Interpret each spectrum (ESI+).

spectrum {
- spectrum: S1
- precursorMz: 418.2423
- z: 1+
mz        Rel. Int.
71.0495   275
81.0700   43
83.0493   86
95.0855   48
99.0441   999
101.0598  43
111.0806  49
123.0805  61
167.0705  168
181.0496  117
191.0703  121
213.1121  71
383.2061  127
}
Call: Likely formula C20H32O8 ([M+NH4]+, ion C20H36NO8+). Retention 207 s.
Peak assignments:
71.0495: C4H7O+
81.0700: C6H9+
83.0493: C5H7O+
95.0855: C7H11+
99.0441: C5H7O2+
101.0598: C5H9O2+
111.0806: C7H11O+
167.0705: C9H11O3+
181.0496: C9H9O4+
191.0703: C11H11O3+
213.1121: C11H17O4+
383.2061: C20H31O7+ loss of H2O + NH3

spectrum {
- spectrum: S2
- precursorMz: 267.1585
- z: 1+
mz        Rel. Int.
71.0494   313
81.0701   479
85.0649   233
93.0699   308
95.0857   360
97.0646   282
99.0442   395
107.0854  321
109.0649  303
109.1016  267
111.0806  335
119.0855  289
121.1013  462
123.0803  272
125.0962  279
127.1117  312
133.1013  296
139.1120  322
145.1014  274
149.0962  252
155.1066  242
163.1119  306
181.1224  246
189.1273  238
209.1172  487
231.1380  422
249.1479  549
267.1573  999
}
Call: The ion is C15H23O4+. Retention 209 s.
Peak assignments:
71.0494: C4H7O+
81.0701: C6H9+
85.0649: C5H9O+
93.0699: C7H9+
95.0857: C7H11+
97.0646: C6H9O+
99.0442: C5H7O2+
107.0854: C8H11+
109.0649: C7H9O+
109.1016: C8H13+
111.0806: C7H11O+
119.0855: C9H11+
127.1117: C8H15O+
139.1120: C9H15O+
145.1014: C11H13+
149.0962: C10H13O+
155.1066: C9H15O2+
163.1119: C11H15O+
181.1224: C11H17O2+ loss of C4H6O2
189.1273: C13H17O+ loss of C2H6O3
209.1172: C12H17O3+ loss of C3H6O
231.1380: C15H19O2+ loss of 2 H2O
249.1479: C15H21O3+ loss of H2O
267.1573: C15H23O4+ precursor

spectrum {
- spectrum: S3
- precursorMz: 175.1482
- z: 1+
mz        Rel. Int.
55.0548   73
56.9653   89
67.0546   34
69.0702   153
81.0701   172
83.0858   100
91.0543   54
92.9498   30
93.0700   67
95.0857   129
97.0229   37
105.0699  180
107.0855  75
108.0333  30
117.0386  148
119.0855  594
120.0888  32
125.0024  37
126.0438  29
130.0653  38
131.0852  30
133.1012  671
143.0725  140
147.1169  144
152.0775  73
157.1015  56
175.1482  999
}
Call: The ion is C13H19+. Retention 210 s.
Peak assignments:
55.0548: C4H7+
67.0546: C5H7+
69.0702: C5H9+
81.0701: C6H9+ loss of C7H10
83.0858: C6H11+ loss of C7H8
91.0543: C7H7+ loss of C6H12
93.0700: C7H9+ loss of C6H10
95.0857: C7H11+ loss of C6H8
105.0699: C8H9+ loss of C5H10
107.0855: C8H11+ loss of C5H8
119.0855: C9H11+ loss of C4H8
131.0852: C10H11+ loss of C3H8
147.1169: C11H15+ loss of C2H4
175.1482: C13H19+ precursor

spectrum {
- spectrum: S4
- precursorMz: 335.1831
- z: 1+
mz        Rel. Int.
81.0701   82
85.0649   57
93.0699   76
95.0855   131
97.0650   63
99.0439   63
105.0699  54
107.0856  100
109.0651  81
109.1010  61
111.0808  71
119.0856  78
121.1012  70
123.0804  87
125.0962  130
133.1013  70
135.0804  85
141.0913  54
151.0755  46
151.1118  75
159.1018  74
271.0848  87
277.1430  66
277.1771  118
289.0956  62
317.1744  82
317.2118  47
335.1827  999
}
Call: The ion is C17H28NaO5+. This ion alone may not settle the call. Retention 211 s.
Peak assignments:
81.0701: C6H9+
85.0649: C5H9O+
93.0699: C7H9+
95.0855: C7H11+
97.0650: C6H9O+
99.0439: C5H7O2+
105.0699: C8H9+
107.0856: C8H11+
109.0651: C7H9O+
109.1010: C8H13+
111.0808: C7H11O+
119.0856: C9H11+
135.0804: C9H11O+
141.0913: C8H13O2+
151.0755: C9H11O2+
151.1118: C10H15O+
159.1018: C8H15O3+
277.1771: C15H26NaO3+ loss of C2H2O2
335.1827: C17H28NaO5+ precursor

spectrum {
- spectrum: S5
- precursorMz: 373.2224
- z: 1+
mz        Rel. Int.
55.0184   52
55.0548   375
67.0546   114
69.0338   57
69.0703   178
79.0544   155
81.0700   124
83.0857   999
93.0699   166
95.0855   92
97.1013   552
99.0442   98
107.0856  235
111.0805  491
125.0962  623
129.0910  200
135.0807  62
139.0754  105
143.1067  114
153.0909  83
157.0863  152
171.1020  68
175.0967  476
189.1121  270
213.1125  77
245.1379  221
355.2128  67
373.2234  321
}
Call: Ion formula probably C19H33O7+. Retention 211 s.
Peak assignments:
55.0184: C3H3O+
55.0548: C4H7+
67.0546: C5H7+
69.0338: C4H5O+
69.0703: C5H9+
79.0544: C6H7+
81.0700: C6H9+
83.0857: C6H11+
93.0699: C7H9+
95.0855: C7H11+
97.1013: C7H13+
99.0442: C5H7O2+
107.0856: C8H11+
111.0805: C7H11O+
129.0910: C7H13O2+
135.0807: C9H11O+
139.0754: C8H11O2+
143.1067: C8H15O2+
153.0909: C9H13O2+
157.0863: C8H13O3+
171.1020: C9H15O3+
175.0967: C8H15O4+
189.1121: C9H17O4+
213.1125: C11H17O4+
245.1379: C12H21O5+
355.2128: C19H31O6+ loss of H2O
373.2234: C19H33O7+ precursor

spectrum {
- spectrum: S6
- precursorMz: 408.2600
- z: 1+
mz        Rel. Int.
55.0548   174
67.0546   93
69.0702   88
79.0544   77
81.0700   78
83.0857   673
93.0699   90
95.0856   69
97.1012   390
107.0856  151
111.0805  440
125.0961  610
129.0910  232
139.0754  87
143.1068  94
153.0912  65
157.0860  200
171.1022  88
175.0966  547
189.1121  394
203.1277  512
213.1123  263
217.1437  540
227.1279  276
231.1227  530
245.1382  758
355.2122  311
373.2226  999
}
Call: Likely formula C19H34O8 ([M+NH4]+, ion C19H38NO8+). Retention 212 s.
Peak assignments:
55.0548: C4H7+
67.0546: C5H7+
69.0702: C5H9+
79.0544: C6H7+
81.0700: C6H9+
83.0857: C6H11+
93.0699: C7H9+
95.0856: C7H11+
97.1012: C7H13+
107.0856: C8H11+
111.0805: C7H11O+
129.0910: C7H13O2+
139.0754: C8H11O2+
143.1068: C8H15O2+
153.0912: C9H13O2+
157.0860: C8H13O3+
171.1022: C9H15O3+
175.0966: C8H15O4+
189.1121: C9H17O4+
203.1277: C10H19O4+
213.1123: C11H17O4+
217.1437: C11H21O4+
231.1227: C11H19O5+
245.1382: C12H21O5+
355.2122: C19H31O6+ loss of 2 H2O + NH3
373.2226: C19H33O7+ loss of H2O + NH3

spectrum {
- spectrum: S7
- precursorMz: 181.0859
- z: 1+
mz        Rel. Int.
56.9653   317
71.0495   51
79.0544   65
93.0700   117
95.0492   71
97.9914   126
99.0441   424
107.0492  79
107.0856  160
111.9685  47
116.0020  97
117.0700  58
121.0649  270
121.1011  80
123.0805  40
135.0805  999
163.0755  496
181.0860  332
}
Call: The ion is C10H13O3+. Retention 212 s.
Peak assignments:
71.0495: C4H7O+
79.0544: C6H7+
93.0700: C7H9+ loss of C3H4O3
95.0492: C6H7O+ loss of C4H6O2
99.0441: C5H7O2+ loss of C5H6O
107.0492: C7H7O+ loss of C3H6O2
107.0856: C8H11+ loss of C2H2O3
117.0700: C9H9+ loss of CH2O2 + H2O
121.0649: C8H9O+ loss of C2H4O2
135.0805: C9H11O+ loss of CH2O2
163.0755: C10H11O2+ loss of H2O
181.0860: C10H13O3+ precursor

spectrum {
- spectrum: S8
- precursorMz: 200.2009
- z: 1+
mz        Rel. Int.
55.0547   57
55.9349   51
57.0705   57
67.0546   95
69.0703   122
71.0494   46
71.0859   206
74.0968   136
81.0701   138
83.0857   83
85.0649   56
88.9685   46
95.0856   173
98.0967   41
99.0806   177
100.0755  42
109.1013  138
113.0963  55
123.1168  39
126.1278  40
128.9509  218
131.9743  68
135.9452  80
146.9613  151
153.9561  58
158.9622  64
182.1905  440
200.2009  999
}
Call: The ion is C12H26NO+. Retention 213 s.
Peak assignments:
55.0547: C4H7+
57.0705: C4H9+
67.0546: C5H7+
69.0703: C5H9+
71.0494: C4H7O+
71.0859: C5H11+
74.0968: C4H12N+
81.0701: C6H9+
83.0857: C6H11+
85.0649: C5H9O+
95.0856: C7H11+
98.0967: C6H12N+
99.0806: C6H11O+
100.0755: C5H10NO+
109.1013: C8H13+ loss of C4H13NO
113.0963: C7H13O+ loss of C5H13N
123.1168: C9H15+ loss of C3H11NO
126.1278: C8H16N+ loss of C4H10O
182.1905: C12H24N+ loss of H2O
200.2009: C12H26NO+ precursor

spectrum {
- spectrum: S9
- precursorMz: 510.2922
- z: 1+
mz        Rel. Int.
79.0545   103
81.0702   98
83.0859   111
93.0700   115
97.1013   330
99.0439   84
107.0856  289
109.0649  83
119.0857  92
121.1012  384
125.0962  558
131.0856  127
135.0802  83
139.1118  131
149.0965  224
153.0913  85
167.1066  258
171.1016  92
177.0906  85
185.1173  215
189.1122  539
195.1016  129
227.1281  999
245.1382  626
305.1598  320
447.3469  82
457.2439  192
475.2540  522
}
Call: Likely formula C23H40O11 ([M+NH4]+, ion C23H44NO11+). Retention 213 s.
Peak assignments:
79.0545: C6H7+
81.0702: C6H9+
83.0859: C6H11+
93.0700: C7H9+
97.1013: C7H13+
99.0439: C5H7O2+
107.0856: C8H11+
109.0649: C7H9O+
119.0857: C9H11+
131.0856: C10H11+
135.0802: C9H11O+
139.1118: C9H15O+
149.0965: C10H13O+
153.0913: C9H13O2+
167.1066: C10H15O2+
171.1016: C9H15O3+
177.0906: C11H13O2+
185.1173: C10H17O3+
189.1122: C9H17O4+
195.1016: C11H15O3+
227.1281: C12H19O4+
245.1382: C12H21O5+
305.1598: C14H25O7+
457.2439: C23H37O9+ loss of 2 H2O + NH3
475.2540: C23H39O10+ loss of H2O + NH3

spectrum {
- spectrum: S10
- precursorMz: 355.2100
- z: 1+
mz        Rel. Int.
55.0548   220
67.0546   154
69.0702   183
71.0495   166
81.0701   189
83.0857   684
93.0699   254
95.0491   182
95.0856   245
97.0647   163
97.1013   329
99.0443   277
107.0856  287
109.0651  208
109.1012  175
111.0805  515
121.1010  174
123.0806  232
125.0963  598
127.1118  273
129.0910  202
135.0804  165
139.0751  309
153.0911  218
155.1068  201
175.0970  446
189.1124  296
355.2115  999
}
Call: Ion formula probably C19H31O6+. Retention 213 s.
Peak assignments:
55.0548: C4H7+
67.0546: C5H7+
69.0702: C5H9+
71.0495: C4H7O+
81.0701: C6H9+
83.0857: C6H11+
93.0699: C7H9+
95.0491: C6H7O+
95.0856: C7H11+
97.0647: C6H9O+
97.1013: C7H13+
99.0443: C5H7O2+
107.0856: C8H11+
109.0651: C7H9O+
109.1012: C8H13+
111.0805: C7H11O+
127.1118: C8H15O+
129.0910: C7H13O2+
135.0804: C9H11O+
139.0751: C8H11O2+
153.0911: C9H13O2+
155.1068: C9H15O2+
175.0970: C8H15O4+
189.1124: C9H17O4+
355.2115: C19H31O6+ precursor

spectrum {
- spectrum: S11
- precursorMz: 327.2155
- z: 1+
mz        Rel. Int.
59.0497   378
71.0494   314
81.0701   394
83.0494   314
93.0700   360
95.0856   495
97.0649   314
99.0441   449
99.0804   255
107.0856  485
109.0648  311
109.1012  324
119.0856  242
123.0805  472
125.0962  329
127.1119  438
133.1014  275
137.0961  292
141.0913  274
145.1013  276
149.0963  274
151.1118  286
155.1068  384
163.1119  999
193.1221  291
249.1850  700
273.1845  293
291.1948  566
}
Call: The ion is C18H31O5+. Retention 214 s.
Peak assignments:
59.0497: C3H7O+
71.0494: C4H7O+
81.0701: C6H9+
83.0494: C5H7O+
93.0700: C7H9+
95.0856: C7H11+
97.0649: C6H9O+
99.0441: C5H7O2+
99.0804: C6H11O+
107.0856: C8H11+
109.0648: C7H9O+
109.1012: C8H13+
119.0856: C9H11+
127.1119: C8H15O+
137.0961: C9H13O+
141.0913: C8H13O2+
145.1013: C11H13+
149.0963: C10H13O+
151.1118: C10H15O+
155.1068: C9H15O2+
163.1119: C11H15O+
193.1221: C12H17O2+
249.1850: C16H25O2+ loss of C2H6O3
273.1845: C18H25O2+ loss of 3 H2O
291.1948: C18H27O3+ loss of 2 H2O

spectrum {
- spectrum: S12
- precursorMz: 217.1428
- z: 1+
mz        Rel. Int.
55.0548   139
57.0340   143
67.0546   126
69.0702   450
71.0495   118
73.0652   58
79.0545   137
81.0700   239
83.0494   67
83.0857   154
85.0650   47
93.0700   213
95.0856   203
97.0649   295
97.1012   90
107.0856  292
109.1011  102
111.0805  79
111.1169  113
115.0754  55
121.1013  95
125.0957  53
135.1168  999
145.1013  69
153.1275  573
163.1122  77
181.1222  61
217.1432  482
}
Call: The ion is C11H21O4+. May be an in-source fragment of S6. Retention 215 s.
Peak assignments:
55.0548: C4H7+
57.0340: C3H5O+
67.0546: C5H7+
69.0702: C5H9+
71.0495: C4H7O+
73.0652: C4H9O+
79.0545: C6H7+
81.0700: C6H9+
83.0494: C5H7O+
83.0857: C6H11+
85.0650: C5H9O+
93.0700: C7H9+
95.0856: C7H11+
97.0649: C6H9O+
97.1012: C7H13+
107.0856: C8H11+
109.1011: C8H13+
111.0805: C7H11O+
111.1169: C8H15+
115.0754: C6H11O2+
135.1168: C10H15+ loss of CH6O4
145.1013: C11H13+ loss of H8O4
153.1275: C10H17O+ loss of CH2O2 + H2O
163.1122: C11H15O+ loss of 3 H2O
181.1222: C11H17O2+ loss of 2 H2O
217.1432: C11H21O4+ precursor

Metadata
Sample origin: Homo sapiens
Instrument: Q Exactive
Extract: ethanol-water (9:1)
Method: C18 positive ESI, Q Exactive
Material: anal region
Clinical group: healthy
Project: Amerindians UrbanizationGradient
